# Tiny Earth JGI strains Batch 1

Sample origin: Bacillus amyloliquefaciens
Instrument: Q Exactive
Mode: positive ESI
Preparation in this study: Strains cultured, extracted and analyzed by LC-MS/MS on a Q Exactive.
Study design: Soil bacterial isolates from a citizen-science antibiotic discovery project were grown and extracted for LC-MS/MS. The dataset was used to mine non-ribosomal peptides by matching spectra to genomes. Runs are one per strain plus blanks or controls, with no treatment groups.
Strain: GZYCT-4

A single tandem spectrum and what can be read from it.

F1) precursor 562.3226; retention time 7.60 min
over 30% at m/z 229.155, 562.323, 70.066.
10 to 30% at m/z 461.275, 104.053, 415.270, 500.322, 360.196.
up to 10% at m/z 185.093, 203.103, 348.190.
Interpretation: C26H45N5NaO7+; most likely C26H45N5O7 as [M+Na]+. No structure assigned. Class: Polypeptides. This ion alone may not settle the call. (p = 0.91).
Fragment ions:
m/z 562.323 C26H45N5NaO7+ precursor
m/z 500.322 C25H43N5NaO4+
m/z 461.275 C22H38N4NaO5+
m/z 360.196 C24H26NO2+
m/z 229.155 C11H21N2O3+
m/z 203.103 C8H15N2O4+
m/z 185.093 C8H13N2O3+
m/z 70.066 C4H8N+
